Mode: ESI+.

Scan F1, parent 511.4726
m/z = 470.330 ab = 76; m/z = 469.327 ab = 78; m/z = 311.258 ab = 29 ann = C19H35O3+; m/z = 147.065 ab = 35 ann = C6H11O4+; m/z = 129.055 ab = 33 ann = C6H9O3+; m/z = 127.149 ab = 7 ann = C9H19+; m/z = 111.045 ab = 37 ann = C6H7O2+; m/z = 101.060 ab = 35 ann = C5H9O2+; m/z = 99.117 ab = 8 ann = C7H15+; m/z = 91.932 ab = 7; m/z = 85.102 ab = 58 ann = C6H13+; m/z = 85.029 ab = 20 ann = C4H5O2+; m/z = 83.050 ab = 6 ann = C5H7O+; m/z = 73.029 ab = 7 ann = C3H5O2+; m/z = 71.086 ab = 100 ann = C5H11+; m/z = 59.061 ab = 9; m/z = 57.071 ab = 72 ann = C4H9+; m/z = 55.055 ab = 8 ann = C4H7+
Assignment: Ion formula C32H63O4+; adduct and structure open. Confidence 0.99. Observed at 10.1 min.

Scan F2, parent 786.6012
m/z = 786.598 ab = 5 ann = C44H85NO8P+ precursor; m/z = 184.074 ab = 100; m/z = 125.000 ab = 10 ann = C2H6O4P+; m/z = 86.097 ab = 16 ann = C5H12N+
Assignment: Fragments are those of a phosphatidylcholine. Mass fits PC 36:2, C44H84NO8P, as [M+H]+. Observed at 10.1 min.

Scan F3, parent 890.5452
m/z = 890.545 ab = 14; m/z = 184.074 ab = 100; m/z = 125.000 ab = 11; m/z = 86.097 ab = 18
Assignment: Unassigned. Observed at 10.1 min.

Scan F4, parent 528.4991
m/z = 511.475 ab = 21 ann = C32H63O4+ (NH3 lost); m/z = 469.327 ab = 10; m/z = 329.270 ab = 11 ann = C19H37O4+ (C13H29N lost); m/z = 311.258 ab = 45; m/z = 147.066 ab = 25 ann = C6H11O4+; m/z = 129.055 ab = 40 ann = C6H9O3+; m/z = 113.133 ab = 5 ann = C8H17+; m/z = 111.045 ab = 37 ann = C6H7O2+; m/z = 101.060 ab = 34 ann = C5H9O2+; m/z = 99.117 ab = 10 ann = C7H15+; m/z = 91.934 ab = 16; m/z = 88.113 ab = 16; m/z = 85.102 ab = 62 ann = C6H13+; m/z = 71.086 ab = 100 ann = C5H11+; m/z = 59.061 ab = 15; m/z = 57.071 ab = 74 ann = C4H9+; m/z = 55.055 ab = 4 ann = C4H7+
Assignment: Ion formula C32H66NO4+; adduct and structure open. Confidence 1.00. Observed at 10.2 min.

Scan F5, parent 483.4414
m/z = 311.295 ab = 31 ann = C20H39O2+ (C10H20O2 lost); m/z = 297.244 ab = 22 ann = C18H33O3+ (C12H26O lost); m/z = 200.201 ab = 46; m/z = 148.101 ab = 6; m/z = 147.066 ab = 41 ann = C6H11O4+; m/z = 133.087 ab = 6; m/z = 129.055 ab = 61 ann = C6H9O3+; m/z = 111.045 ab = 38 ann = C6H7O2+; m/z = 101.060 ab = 54 ann = C5H9O2+; m/z = 99.117 ab = 8 ann = C7H15+; m/z = 91.932 ab = 44; m/z = 88.113 ab = 12; m/z = 88.076 ab = 9; m/z = 85.102 ab = 85 ann = C6H13+; m/z = 83.050 ab = 10 ann = C5H7O+; m/z = 71.086 ab = 100 ann = C5H11+; m/z = 59.061 ab = 26; m/z = 57.071 ab = 91 ann = C4H9+
Assignment: C30H59O4+; most likely C30H58O4 as [M+H]+. No structure assigned. Confidence 0.96. Observed at 10.2 min.
Possible structures for C30H58O4 [M+H]+ (probability): 0.24 bis(10-methylundecyl) hexanedioate, CC(C)CCCCCCCCCOC(=O)CCCCC(=O)OCCCCCCCCCC(C)C; 0.09 didodecyl hexanedioate, CCCCCCCCCCCCOC(=O)CCCCC(=O)OCCCCCCCCCCCC; 0.05 bis(2-ethyldecyl) hexanedioate, CCCCCCCCC(CC)COC(=O)CCCCC(=O)OCC(CC)CCCCCCCC; 0.04 bis(2-butyloctyl) hexanedioate, CCCCCCC(CCCC)COC(=O)CCCCC(=O)OCC(CCCC)CCCCCC; 0.58 not listed

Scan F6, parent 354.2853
m/z = 175.133 ab = 7 ann = C9H19O3+ (C8H21NO3 lost); m/z = 103.076 ab = 100 ann = C5H11O2+; m/z = 87.045 ab = 11 ann = C4H7O2+; m/z = 59.050 ab = 22 ann = C3H7O+
Assignment: C17H40NO6+; most likely C17H36O6 as [M+NH4]+. No structure assigned. Likely class: Organooxygen compounds. Confidence 0.95. Observed at 10.2 min.
Possible structures for C17H36O6 [M+NH4]+ (probability): 0.42 CCCCOCCOCCOCOCCOCCOCCCC; 0.58 not listed

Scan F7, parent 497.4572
m/z = 311.259 ab = 12 ann = C19H35O3+ (C12H26O lost); m/z = 297.242 ab = 15 ann = C18H33O3+; m/z = 184.074 ab = 11; m/z = 147.066 ab = 31 ann = C6H11O4+; m/z = 129.055 ab = 51 ann = C6H9O3+; m/z = 113.133 ab = 12 ann = C8H17+; m/z = 111.045 ab = 41 ann = C6H7O2+; m/z = 104.108 ab = 9; m/z = 101.060 ab = 49 ann = C5H9O2+; m/z = 99.117 ab = 14 ann = C7H15+; m/z = 91.929 ab = 13; m/z = 87.045 ab = 7 ann = C4H7O2+; m/z = 85.102 ab = 73 ann = C6H13+; m/z = 83.050 ab = 9 ann = C5H7O+; m/z = 71.086 ab = 100 ann = C5H11+; m/z = 59.061 ab = 11; m/z = 57.071 ab = 86 ann = C4H9+
Assignment: Ion formula C31H61O4+; adduct and structure open. Confidence 0.99. Observed at 10.2 min.

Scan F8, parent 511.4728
m/z = 471.339 ab = 11; m/z = 470.334 ab = 51; m/z = 469.331 ab = 54; m/z = 329.269 ab = 7 ann = C19H37O4+ (C13H26 lost); m/z = 311.259 ab = 27 ann = C19H35O3+; m/z = 147.066 ab = 33 ann = C6H11O4+; m/z = 129.055 ab = 42 ann = C6H9O3+; m/z = 113.133 ab = 9 ann = C8H17+; m/z = 111.045 ab = 35 ann = C6H7O2+; m/z = 101.060 ab = 39 ann = C5H9O2+; m/z = 99.118 ab = 11 ann = C7H15+; m/z = 91.930 ab = 7; m/z = 85.102 ab = 62 ann = C6H13+; m/z = 85.029 ab = 22 ann = C4H5O2+; m/z = 83.050 ab = 8 ann = C5H7O+; m/z = 71.086 ab = 100 ann = C5H11+; m/z = 59.061 ab = 11; m/z = 57.071 ab = 91 ann = C4H9+
Assignment: Ion formula C32H63O4+; adduct and structure open. Confidence 0.99. Observed at 10.2 min.

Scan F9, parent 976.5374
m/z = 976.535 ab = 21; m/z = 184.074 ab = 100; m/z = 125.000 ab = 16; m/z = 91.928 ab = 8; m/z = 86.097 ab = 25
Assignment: Not annotated. Observed at 10.2 min.

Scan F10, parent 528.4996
m/z = 511.473 ab = 18 ann = C32H63O4+ (NH3 lost); m/z = 469.331 ab = 11; m/z = 329.268 ab = 18 ann = C19H37O4+ (C13H29N lost); m/z = 311.259 ab = 41; m/z = 147.066 ab = 33 ann = C6H11O4+; m/z = 129.055 ab = 43 ann = C6H9O3+; m/z = 113.133 ab = 5 ann = C8H17+; m/z = 111.045 ab = 37 ann = C6H7O2+; m/z = 101.060 ab = 32 ann = C5H9O2+; m/z = 99.118 ab = 5 ann = C7H15+; m/z = 91.933 ab = 9; m/z = 88.113 ab = 13; m/z = 85.102 ab = 69 ann = C6H13+; m/z = 83.050 ab = 5 ann = C5H7O+; m/z = 71.086 ab = 100 ann = C5H11+; m/z = 59.061 ab = 15; m/z = 57.071 ab = 70 ann = C4H9+
Assignment: Ion formula C32H66NO4+; adduct and structure open. Confidence 1.00. Observed at 10.3 min.

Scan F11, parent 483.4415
m/z = 409.449 ab = 5; m/z = 315.250 ab = 5; m/z = 297.245 ab = 17 ann = C18H33O3+ (C12H26O lost); m/z = 147.066 ab = 37 ann = C6H11O4+; m/z = 129.055 ab = 43 ann = C6H9O3+; m/z = 111.045 ab = 45 ann = C6H7O2+; m/z = 101.060 ab = 48 ann = C5H9O2+; m/z = 99.118 ab = 7 ann = C7H15+; m/z = 91.932 ab = 36; m/z = 88.113 ab = 7; m/z = 85.102 ab = 60 ann = C6H13+; m/z = 84.049 ab = 5; m/z = 83.050 ab = 6 ann = C5H7O+; m/z = 80.949 ab = 5; m/z = 73.029 ab = 7 ann = C3H5O2+; m/z = 71.086 ab = 100 ann = C5H11+; m/z = 59.061 ab = 28; m/z = 57.071 ab = 85 ann = C4H9+
Assignment: C30H59O4+; most likely C30H58O4 as [M+H]+. No structure assigned. Confidence 0.97. Observed at 10.3 min.
Possible structures for C30H58O4 [M+H]+ (probability): 0.24 bis(10-methylundecyl) hexanedioate, CC(C)CCCCCCCCCOC(=O)CCCCC(=O)OCCCCCCCCCC(C)C; 0.09 didodecyl hexanedioate, CCCCCCCCCCCCOC(=O)CCCCC(=O)OCCCCCCCCCCCC; 0.05 bis(2-ethyldecyl) hexanedioate, CCCCCCCCC(CC)COC(=O)CCCCC(=O)OCC(CC)CCCCCCCC; 0.04 bis(2-butyloctyl) hexanedioate, CCCCCCC(CCCC)COC(=O)CCCCC(=O)OCC(CCCC)CCCCCC; 0.58 not listed

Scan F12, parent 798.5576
m/z = 798.561 ab = 7 ann = C44H81NO9P+ precursor; m/z = 184.074 ab = 100; m/z = 125.000 ab = 10 ann = C2H6O4P+; m/z = 91.932 ab = 6; m/z = 86.097 ab = 20 ann = C5H12N+; m/z = 59.061 ab = 4
Assignment: [M+H]+ of PC 36:4;O, C44H80NO9P. Confidence 0.96. Observed at 10.3 min.

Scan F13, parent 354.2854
m/z = 175.133 ab = 6 ann = C9H19O3+ (C8H21NO3 lost); m/z = 103.076 ab = 100 ann = C5H11O2+; m/z = 87.045 ab = 12 ann = C4H7O2+; m/z = 59.050 ab = 22 ann = C3H7O+
Assignment: C17H40NO6+; most likely C17H36O6 as [M+NH4]+. No structure assigned. Likely class: Organooxygen compounds. Confidence 0.95. Observed at 10.4 min.
Possible structures for C17H36O6 [M+NH4]+ (probability): 0.42 CCCCOCCOCCOCOCCOCCOCCCC; 0.58 not listed

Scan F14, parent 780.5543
m/z = 780.553 ab = 8 ann = C44H79NO8P+ precursor; m/z = 184.074 ab = 100; m/z = 125.000 ab = 12 ann = C2H6O4P+; m/z = 91.933 ab = 5; m/z = 86.097 ab = 19 ann = C5H12N+; m/z = 60.082 ab = 4 ann = C3H10N+; m/z = 59.061 ab = 5
Assignment: PC 36:5, C44H78NO8P, [M+H]+; phosphatidylcholine by its class-specific fragments. Observed at 10.4 min.

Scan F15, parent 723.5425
m/z = 723.546 ab = 100 ann = C39H77N2NaO6P+ precursor; m/z = 665.469 ab = 10; m/z = 664.467 ab = 38 ann = C36H68NNaO6P+ (C3H9N lost); m/z = 541.479 ab = 14; m/z = 540.475 ab = 89; m/z = 535.496 ab = 7; m/z = 406.226 ab = 6; m/z = 190.018 ab = 5; m/z = 146.982 ab = 51 ann = C2H5NaO4P+; m/z = 91.931 ab = 41; m/z = 88.113 ab = 43 ann = C5H14N+; m/z = 86.097 ab = 43 ann = C5H12N+; m/z = 71.073 ab = 6; m/z = 67.055 ab = 5 ann = C5H7+; m/z = 59.061 ab = 27 ann = C2H7N2+
Assignment: [M+Na]+ of SM 34:2;O2, C39H77N2O6P. Confidence 0.98. Observed at 10.4 min.

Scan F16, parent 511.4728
m/z = 470.333 ab = 30; m/z = 469.330 ab = 38; m/z = 329.269 ab = 7 ann = C19H37O4+ (C13H26 lost); m/z = 311.258 ab = 25 ann = C19H35O3+; m/z = 147.065 ab = 25 ann = C6H11O4+; m/z = 129.055 ab = 38 ann = C6H9O3+; m/z = 113.133 ab = 6 ann = C8H17+; m/z = 111.045 ab = 30 ann = C6H7O2+; m/z = 101.060 ab = 38 ann = C5H9O2+; m/z = 99.118 ab = 9 ann = C7H15+; m/z = 85.102 ab = 59 ann = C6H13+; m/z = 85.029 ab = 11 ann = C4H5O2+; m/z = 83.050 ab = 7 ann = C5H7O+; m/z = 71.086 ab = 100 ann = C5H11+; m/z = 59.061 ab = 7; m/z = 57.071 ab = 72 ann = C4H9+
Assignment: Ion formula C32H63O4+; adduct and structure open. Confidence 0.99. Observed at 10.4 min.

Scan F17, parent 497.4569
m/z = 311.260 ab = 12 ann = C19H35O3+ (C12H26O lost); m/z = 297.243 ab = 18 ann = C18H33O3+; m/z = 184.074 ab = 10; m/z = 147.065 ab = 35 ann = C6H11O4+; m/z = 129.055 ab = 51 ann = C6H9O3+; m/z = 113.133 ab = 8 ann = C8H17+; m/z = 111.045 ab = 46 ann = C6H7O2+; m/z = 104.108 ab = 9; m/z = 101.060 ab = 44 ann = C5H9O2+; m/z = 99.118 ab = 13 ann = C7H15+; m/z = 91.930 ab = 7; m/z = 89.061 ab = 6; m/z = 85.102 ab = 65 ann = C6H13+; m/z = 83.050 ab = 10 ann = C5H7O+; m/z = 71.086 ab = 100 ann = C5H11+; m/z = 59.061 ab = 6; m/z = 57.071 ab = 93 ann = C4H9+; m/z = 55.055 ab = 7 ann = C4H7+
Assignment: Ion formula C31H61O4+; adduct and structure open. Likely class: Fatty Acyls. Confidence 0.99. Observed at 10.4 min.

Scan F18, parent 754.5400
m/z = 754.532 ab = 7; m/z = 184.074 ab = 100; m/z = 125.000 ab = 11 ann = C2H6O4P+; m/z = 91.933 ab = 7; m/z = 86.097 ab = 19 ann = C5H12N+; m/z = 74.097 ab = 22 ann = C4H12N+; m/z = 59.061 ab = 6
Assignment: Lipid: PC 34:4 (C42H76NO8P, [M+H]+). Only the total of carbons and double bonds is known. Observed at 10.4 min.

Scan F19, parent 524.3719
m/z = 524.369 ab = 20 ann = C26H55NO7P+ precursor; m/z = 484.349 ab = 19; m/z = 483.345 ab = 100 ann = C24H52O7P+ (C2H3N lost); m/z = 479.397 ab = 5; m/z = 344.330 ab = 5; m/z = 184.074 ab = 47; m/z = 168.970 ab = 5; m/z = 133.086 ab = 6; m/z = 125.000 ab = 6 ann = C2H6O4P+; m/z = 104.107 ab = 38 ann = C5H14NO+; m/z = 91.933 ab = 5; m/z = 89.060 ab = 9; m/z = 86.097 ab = 10 ann = C5H12N+; m/z = 85.102 ab = 11 ann = C6H13+; m/z = 73.029 ab = 23 ann = C3H5O2+; m/z = 71.086 ab = 10 ann = C5H11+; m/z = 59.061 ab = 22; m/z = 57.071 ab = 5 ann = C4H9+
Assignment: LPC 18:0, C26H54NO7P, [M+H]+; lysophosphatidylcholine by its class-specific fragments. Observed at 10.4 min.

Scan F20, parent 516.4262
m/z = 356.289 ab = 18; m/z = 355.285 ab = 100 ann = C21H39O4+ (C8H19NO2 lost); m/z = 328.257 ab = 7; m/z = 327.253 ab = 53 ann = C19H35O4+ (C10H23NO2 lost); m/z = 155.143 ab = 11 ann = C10H19O+; m/z = 127.112 ab = 42 ann = C8H15O+; m/z = 109.102 ab = 11 ann = C8H13+; m/z = 95.086 ab = 12 ann = C7H11+; m/z = 91.931 ab = 10; m/z = 85.102 ab = 17 ann = C6H13+; m/z = 81.071 ab = 9 ann = C6H9+; m/z = 71.086 ab = 22 ann = C5H11+; m/z = 67.055 ab = 9 ann = C5H7+; m/z = 59.061 ab = 5; m/z = 57.071 ab = 64 ann = C4H9+
Assignment: C29H58NO6+; most likely C29H54O6 as [M+NH4]+. No structure assigned. Confidence 0.97. Observed at 10.4 min.

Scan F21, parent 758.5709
m/z = 758.564 ab = 6; m/z = 359.030 ab = 4; m/z = 299.062 ab = 19; m/z = 239.096 ab = 5; m/z = 225.044 ab = 5; m/z = 184.074 ab = 100; m/z = 167.056 ab = 8; m/z = 149.045 ab = 4 ann = C5H9O5+; m/z = 125.000 ab = 9 ann = C2H6O4P+; m/z = 91.934 ab = 6; m/z = 91.058 ab = 13; m/z = 86.097 ab = 15 ann = C5H12N+; m/z = 73.048 ab = 5; m/z = 73.029 ab = 5 ann = C3H5O2+
Assignment: Level 3: PC 34:2 | C42H80NO8P | [M+H]+. Observed at 10.5 min.

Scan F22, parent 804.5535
m/z = 804.560 ab = 6 ann = C46H79NO8P+ precursor; m/z = 184.074 ab = 100; m/z = 125.000 ab = 13 ann = C2H6O4P+; m/z = 86.097 ab = 19 ann = C5H12N+; m/z = 60.082 ab = 4 ann = C3H10N+
Assignment: PC 38:7, C46H78NO8P, [M+H]+; phosphatidylcholine by its class-specific fragments. Observed at 10.5 min.

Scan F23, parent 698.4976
m/z = 547.400 ab = 12 ann = C33H55O6+ (C9H13NO lost); m/z = 514.461 ab = 4; m/z = 413.328 ab = 22 ann = C24H45O5+; m/z = 267.268 ab = 10 ann = C18H35O+; m/z = 135.081 ab = 11 ann = C9H11O+; m/z = 119.086 ab = 100 ann = C9H11+; m/z = 111.045 ab = 9 ann = C6H7O2+; m/z = 107.086 ab = 8 ann = C8H11+; m/z = 95.086 ab = 9 ann = C7H11+; m/z = 91.930 ab = 11; m/z = 86.097 ab = 7; m/z = 83.050 ab = 4 ann = C5H7O+; m/z = 81.071 ab = 9 ann = C6H9+; m/z = 71.086 ab = 12 ann = C5H11+; m/z = 69.034 ab = 4 ann = C4H5O+; m/z = 59.061 ab = 11; m/z = 57.071 ab = 9 ann = C4H9+
Assignment: C42H68NO7+; most likely C42H64O7 as [M+NH4]+. No structure assigned. Confidence 0.91. Observed at 10.5 min.
Possible structures for C42H64O7 [M+NH4]+ (probability): 0.47 CCCCCCCCCCCCCCCCCC(=O)OCC(O)C1OC(c2ccc(C)c(C)c2)OC2COC(c3ccc(C)c(C)c3)OC21; 0.53 not listed

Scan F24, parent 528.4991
m/z = 511.475 ab = 25 ann = C32H63O4+ (NH3 lost); m/z = 469.329 ab = 5; m/z = 329.268 ab = 24; m/z = 312.261 ab = 5; m/z = 311.258 ab = 34; m/z = 147.065 ab = 32 ann = C6H11O4+; m/z = 129.055 ab = 46 ann = C6H9O3+; m/z = 127.148 ab = 6 ann = C9H19+; m/z = 111.045 ab = 34 ann = C6H7O2+; m/z = 101.060 ab = 40 ann = C5H9O2+; m/z = 99.117 ab = 6 ann = C7H15+; m/z = 91.930 ab = 12; m/z = 88.113 ab = 18; m/z = 85.102 ab = 64 ann = C6H13+; m/z = 83.050 ab = 5 ann = C5H7O+; m/z = 71.086 ab = 100 ann = C5H11+; m/z = 59.061 ab = 17; m/z = 57.071 ab = 80 ann = C4H9+
Assignment: C32H66NO4+; most likely C32H62O4 as [M+NH4]+. No structure assigned. Confidence 0.99. Observed at 10.5 min.
Possible structures for C32H62O4 [M+NH4]+ (probability): 0.23 bis(11-methyldodecyl) hexanedioate, CC(C)CCCCCCCCCCOC(=O)CCCCC(=O)OCCCCCCCCCCC(C)C; 0.06 ditridecyl hexanedioate, CCCCCCCCCCCCCOC(=O)CCCCC(=O)OCCCCCCCCCCCCC; 0.05 bis(3-butylnonyl) hexanedioate, CCCCCCC(CCCC)CCOC(=O)CCCCC(=O)OCCC(CCCC)CCCCCC; 0.66 not listed

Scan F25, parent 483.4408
m/z = 417.652 ab = 6; m/z = 297.243 ab = 32 ann = C18H33O3+ (C12H26O lost); m/z = 147.065 ab = 48 ann = C6H11O4+; m/z = 129.055 ab = 63 ann = C6H9O3+; m/z = 113.133 ab = 10 ann = C8H17+; m/z = 111.045 ab = 47 ann = C6H7O2+; m/z = 101.060 ab = 71 ann = C5H9O2+; m/z = 99.117 ab = 10 ann = C7H15+; m/z = 91.929 ab = 30; m/z = 89.060 ab = 6; m/z = 85.102 ab = 73 ann = C6H13+; m/z = 83.050 ab = 8 ann = C5H7O+; m/z = 73.029 ab = 6 ann = C3H5O2+; m/z = 71.086 ab = 100 ann = C5H11+; m/z = 59.061 ab = 24; m/z = 57.071 ab = 91 ann = C4H9+; m/z = 55.055 ab = 6 ann = C4H7+
Assignment: C30H59O4+; most likely C30H58O4 as [M+H]+. No structure assigned. Confidence 0.98. Observed at 10.5 min.
Possible structures for C30H58O4 [M+H]+ (probability): 0.24 bis(10-methylundecyl) hexanedioate, CC(C)CCCCCCCCCOC(=O)CCCCC(=O)OCCCCCCCCCC(C)C; 0.09 didodecyl hexanedioate, CCCCCCCCCCCCOC(=O)CCCCC(=O)OCCCCCCCCCCCC; 0.05 bis(2-ethyldecyl) hexanedioate, CCCCCCCCC(CC)COC(=O)CCCCC(=O)OCC(CC)CCCCCCCC; 0.04 bis(2-butyloctyl) hexanedioate, CCCCCCC(CCCC)COC(=O)CCCCC(=O)OCC(CCCC)CCCCCC; 0.58 not listed

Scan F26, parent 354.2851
m/z = 175.133 ab = 6 ann = C9H19O3+ (C8H21NO3 lost); m/z = 103.076 ab = 100 ann = C5H11O2+; m/z = 87.045 ab = 12 ann = C4H7O2+; m/z = 59.050 ab = 22 ann = C3H7O+
Assignment: C17H40NO6+; most likely C17H36O6 as [M+NH4]+. No structure assigned. Confidence 0.95. Observed at 10.5 min.
Possible structures for C17H36O6 [M+NH4]+ (probability): 0.42 CCCCOCCOCCOCOCCOCCOCCCC; 0.58 not listed

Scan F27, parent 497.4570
m/z = 311.259 ab = 13 ann = C19H35O3+ (C12H26O lost); m/z = 297.242 ab = 16 ann = C18H33O3+; m/z = 184.074 ab = 10; m/z = 147.066 ab = 37 ann = C6H11O4+; m/z = 129.055 ab = 49 ann = C6H9O3+; m/z = 113.133 ab = 9 ann = C8H17+; m/z = 111.045 ab = 41 ann = C6H7O2+; m/z = 104.108 ab = 9; m/z = 101.060 ab = 52 ann = C5H9O2+; m/z = 99.118 ab = 14 ann = C7H15+; m/z = 91.929 ab = 8; m/z = 85.102 ab = 65 ann = C6H13+; m/z = 83.050 ab = 8 ann = C5H7O+; m/z = 71.086 ab = 100 ann = C5H11+; m/z = 57.071 ab = 86 ann = C4H9+; m/z = 55.055 ab = 7 ann = C4H7+
Assignment: Ion formula C31H61O4+; adduct and structure open. Likely class: Fatty Acyls. Confidence 0.99. Observed at 10.5 min.

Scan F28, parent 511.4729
m/z = 470.334 ab = 31; m/z = 469.330 ab = 30; m/z = 329.270 ab = 6 ann = C19H37O4+ (C13H26 lost); m/z = 311.260 ab = 25 ann = C19H35O3+; m/z = 147.065 ab = 31 ann = C6H11O4+; m/z = 129.055 ab = 42 ann = C6H9O3+; m/z = 113.133 ab = 8 ann = C8H17+; m/z = 111.045 ab = 34 ann = C6H7O2+; m/z = 101.060 ab = 37 ann = C5H9O2+; m/z = 99.118 ab = 10 ann = C7H15+; m/z = 91.932 ab = 9; m/z = 85.102 ab = 63 ann = C6H13+; m/z = 85.029 ab = 7 ann = C4H5O2+; m/z = 73.029 ab = 6 ann = C3H5O2+; m/z = 71.086 ab = 100 ann = C5H11+; m/z = 59.061 ab = 6; m/z = 57.071 ab = 71 ann = C4H9+; m/z = 55.055 ab = 7 ann = C4H7+
Assignment: Ion formula C32H63O4+; adduct and structure open. Likely class: Fatty Acyls. Confidence 0.99. Observed at 10.5 min.

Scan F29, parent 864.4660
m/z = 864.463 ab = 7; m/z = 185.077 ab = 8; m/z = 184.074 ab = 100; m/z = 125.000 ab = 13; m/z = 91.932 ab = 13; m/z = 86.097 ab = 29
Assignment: Unassigned. Observed at 10.6 min.

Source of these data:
Organism or sample type: Homo sapiens
MS platform: Q-Exactive
Preparation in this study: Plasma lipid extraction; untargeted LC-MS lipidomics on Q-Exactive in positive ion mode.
Material: plasma
Clinical group: normal control
Method: positive mode LC-MS, Q-Exactive
Study: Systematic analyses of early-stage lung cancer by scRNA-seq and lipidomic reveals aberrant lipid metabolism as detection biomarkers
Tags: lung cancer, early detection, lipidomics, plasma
